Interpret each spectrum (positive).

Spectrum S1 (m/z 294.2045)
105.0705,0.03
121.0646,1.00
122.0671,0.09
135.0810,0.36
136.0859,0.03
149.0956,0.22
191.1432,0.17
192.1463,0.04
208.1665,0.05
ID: The ion is C17H28NO3+. Class: Benzene and substituted derivatives. Observed at 4.5 min.

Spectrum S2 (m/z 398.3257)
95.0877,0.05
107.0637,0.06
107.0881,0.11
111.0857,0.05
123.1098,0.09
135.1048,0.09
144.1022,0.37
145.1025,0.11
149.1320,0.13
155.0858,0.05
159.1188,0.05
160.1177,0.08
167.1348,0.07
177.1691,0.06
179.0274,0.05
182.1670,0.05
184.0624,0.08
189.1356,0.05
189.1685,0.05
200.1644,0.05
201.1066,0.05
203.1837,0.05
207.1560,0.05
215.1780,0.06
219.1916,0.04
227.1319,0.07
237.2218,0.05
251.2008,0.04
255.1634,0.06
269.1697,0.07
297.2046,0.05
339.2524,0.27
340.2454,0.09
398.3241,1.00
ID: The ion is C23H44NO4+. Class: Fatty Acyls. Observed at 5.7 min.

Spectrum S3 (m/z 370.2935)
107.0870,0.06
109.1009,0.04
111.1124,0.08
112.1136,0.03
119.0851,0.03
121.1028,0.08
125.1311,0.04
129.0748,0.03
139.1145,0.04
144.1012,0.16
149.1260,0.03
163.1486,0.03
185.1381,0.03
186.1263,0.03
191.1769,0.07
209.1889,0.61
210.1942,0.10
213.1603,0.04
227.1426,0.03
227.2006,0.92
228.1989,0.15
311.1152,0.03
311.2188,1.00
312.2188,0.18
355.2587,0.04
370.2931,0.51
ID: The ion is C21H40NO4+. Class: Fatty Acyls. Observed at 5.2 min.

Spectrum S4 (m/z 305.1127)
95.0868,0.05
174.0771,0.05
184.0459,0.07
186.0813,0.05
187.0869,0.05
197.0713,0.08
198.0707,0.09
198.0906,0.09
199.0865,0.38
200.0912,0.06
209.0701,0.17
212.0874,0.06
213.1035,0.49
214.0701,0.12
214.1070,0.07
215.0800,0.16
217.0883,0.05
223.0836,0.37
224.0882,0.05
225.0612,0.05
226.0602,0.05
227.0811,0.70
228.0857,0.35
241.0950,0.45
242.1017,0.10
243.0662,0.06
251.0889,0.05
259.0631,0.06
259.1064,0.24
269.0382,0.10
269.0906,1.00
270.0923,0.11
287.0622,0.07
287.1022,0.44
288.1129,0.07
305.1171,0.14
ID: Likely formula C15H16N2O5 ([M+H]+, ion C15H17N2O5+). Observed at 3.1 min.

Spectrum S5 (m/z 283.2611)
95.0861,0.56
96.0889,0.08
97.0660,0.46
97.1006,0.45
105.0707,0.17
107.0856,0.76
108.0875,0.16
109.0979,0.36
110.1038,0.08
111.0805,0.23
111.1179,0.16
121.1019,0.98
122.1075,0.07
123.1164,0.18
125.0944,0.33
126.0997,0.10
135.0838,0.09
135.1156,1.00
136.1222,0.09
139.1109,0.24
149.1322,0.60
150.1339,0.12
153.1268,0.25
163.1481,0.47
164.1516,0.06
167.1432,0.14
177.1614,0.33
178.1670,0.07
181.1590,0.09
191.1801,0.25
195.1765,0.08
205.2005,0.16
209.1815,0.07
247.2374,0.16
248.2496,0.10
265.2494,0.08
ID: Likely formula C18H34O2 ([M+H]+, ion C18H35O2+). Observed at 7.6 min.

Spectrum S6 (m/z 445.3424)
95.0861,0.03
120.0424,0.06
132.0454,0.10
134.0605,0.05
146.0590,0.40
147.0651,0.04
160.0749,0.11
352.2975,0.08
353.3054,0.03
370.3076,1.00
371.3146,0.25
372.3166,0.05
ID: Likely formula C27H44N2O3 ([M+H]+, ion C27H45N2O3+). Observed at 7.9 min.
Candidates for C27H44N2O3 [M+H]+, with the chance of each: CCCCCCCCC=CCCCCCCCCNc1ccccc1C(=O)NCC(=O)O (in silico) (13%) | other (87%)

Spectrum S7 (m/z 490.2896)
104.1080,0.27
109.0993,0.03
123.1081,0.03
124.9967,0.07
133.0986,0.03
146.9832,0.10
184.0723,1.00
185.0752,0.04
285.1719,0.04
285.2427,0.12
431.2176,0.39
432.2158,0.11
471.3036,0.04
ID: The ion is C22H46NNaO7P+. Class: Glycerophospholipids. Observed at 5.4 min.

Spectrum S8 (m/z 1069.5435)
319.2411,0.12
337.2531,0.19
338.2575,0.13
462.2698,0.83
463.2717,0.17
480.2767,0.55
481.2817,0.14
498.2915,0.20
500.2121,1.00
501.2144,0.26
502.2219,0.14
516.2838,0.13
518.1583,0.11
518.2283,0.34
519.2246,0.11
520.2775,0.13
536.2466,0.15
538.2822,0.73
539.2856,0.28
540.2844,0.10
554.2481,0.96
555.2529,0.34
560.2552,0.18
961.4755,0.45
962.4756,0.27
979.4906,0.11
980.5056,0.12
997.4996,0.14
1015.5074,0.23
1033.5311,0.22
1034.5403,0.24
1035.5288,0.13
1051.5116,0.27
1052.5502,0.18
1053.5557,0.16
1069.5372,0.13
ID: The ion is C52H90KN2O14S2+. Another ion of the same compound would help confirm this. Observed at 4.3 min.

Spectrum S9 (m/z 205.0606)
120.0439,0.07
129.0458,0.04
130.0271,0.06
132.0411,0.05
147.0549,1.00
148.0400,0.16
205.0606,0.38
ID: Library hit: O=C(O)Cn1cnc2ccccc2c1=O; C10H8N2O3; [M+H]+. Compound class: Diazanaphthalenes. Observed at 2.2 min.

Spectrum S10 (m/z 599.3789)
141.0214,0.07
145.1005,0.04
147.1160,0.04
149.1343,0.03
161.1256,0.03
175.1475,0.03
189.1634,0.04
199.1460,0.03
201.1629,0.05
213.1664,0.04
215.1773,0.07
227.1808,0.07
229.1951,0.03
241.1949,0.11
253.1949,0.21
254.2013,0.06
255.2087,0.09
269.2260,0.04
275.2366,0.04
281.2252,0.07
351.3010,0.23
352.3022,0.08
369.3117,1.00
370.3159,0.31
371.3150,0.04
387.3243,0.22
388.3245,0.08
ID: Likely formula C32H54O10 ([M+H]+, ion C32H55O10+). Class: Steroids and steroid derivatives. Observed at 5.1 min.

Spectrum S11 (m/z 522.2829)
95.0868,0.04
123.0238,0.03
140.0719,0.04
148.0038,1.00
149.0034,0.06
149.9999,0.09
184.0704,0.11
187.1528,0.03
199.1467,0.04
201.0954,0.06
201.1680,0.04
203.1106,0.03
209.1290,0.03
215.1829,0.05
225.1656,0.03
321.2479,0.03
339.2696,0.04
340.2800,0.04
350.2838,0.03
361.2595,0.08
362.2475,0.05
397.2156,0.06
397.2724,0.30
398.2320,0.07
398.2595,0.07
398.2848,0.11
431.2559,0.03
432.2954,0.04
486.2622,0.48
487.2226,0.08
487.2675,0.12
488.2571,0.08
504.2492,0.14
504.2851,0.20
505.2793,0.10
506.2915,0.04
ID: Tentative: Taurodeoxycholic acid (C26H45NO6S, [M+Na]+), CC(CCC(=O)NCCS(=O)(=O)O)C1CCC2C3CCC4CC(O)CCC4(C)C3CC(O)C12C, or a close isomer. The spectrum does not separate it from Taurochenodeoxycholic acid (CC(CCC(=O)NCCS(=O)(=O)O)C1CCC2C3C(O)CC4CC(O)CCC4(C)C3CCC12C). Class: Steroids and steroid derivatives. Observed at 5.3 min.

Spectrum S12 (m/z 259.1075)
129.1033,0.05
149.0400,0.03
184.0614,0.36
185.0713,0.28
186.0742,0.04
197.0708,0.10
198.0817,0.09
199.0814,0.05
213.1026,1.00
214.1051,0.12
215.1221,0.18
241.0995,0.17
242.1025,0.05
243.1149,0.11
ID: Likely formula C14H14N2O3 ([M+H]+, ion C14H15N2O3+). Observed at 3.6 min.

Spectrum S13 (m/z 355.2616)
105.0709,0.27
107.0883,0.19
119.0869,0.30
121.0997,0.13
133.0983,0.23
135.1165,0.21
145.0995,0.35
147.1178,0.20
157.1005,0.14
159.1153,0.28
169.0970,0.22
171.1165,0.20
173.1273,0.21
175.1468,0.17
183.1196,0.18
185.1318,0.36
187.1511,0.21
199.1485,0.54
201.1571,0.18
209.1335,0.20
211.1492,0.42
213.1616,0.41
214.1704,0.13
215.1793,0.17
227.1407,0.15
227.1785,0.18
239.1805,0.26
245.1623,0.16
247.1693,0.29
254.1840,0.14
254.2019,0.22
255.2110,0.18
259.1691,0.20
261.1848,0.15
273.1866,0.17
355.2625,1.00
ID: The ion is C24H35O2+. Class: Steroids and steroid derivatives. Observed at 5.0 min.

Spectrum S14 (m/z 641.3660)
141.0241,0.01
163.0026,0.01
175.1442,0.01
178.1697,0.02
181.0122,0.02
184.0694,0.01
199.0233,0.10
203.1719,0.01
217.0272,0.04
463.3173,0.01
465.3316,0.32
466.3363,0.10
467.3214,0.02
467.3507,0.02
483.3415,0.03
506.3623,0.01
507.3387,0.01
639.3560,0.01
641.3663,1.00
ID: Likely formula C35H54O9 ([M+Na]+, ion C35H54NaO9+). Observed at 5.6 min.
Candidates for C35H54O9 [M+Na]+, with the chance of each: CC1(C)CCC2C(=O)CC3(C)C(=CCC4C5(C)CCC(OC6OC(C(=O)O)C(O)C(O)C6O)C(C)(CO)C5CCC43C)C2C1 (46%) | other (54%)

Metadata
Source given for the study: animalia
MS platform: maXis
Preparation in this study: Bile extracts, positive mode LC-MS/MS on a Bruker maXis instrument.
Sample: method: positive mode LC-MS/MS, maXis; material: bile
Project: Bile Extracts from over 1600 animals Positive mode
Tags: Bile Acids, Animals, Bile Salts
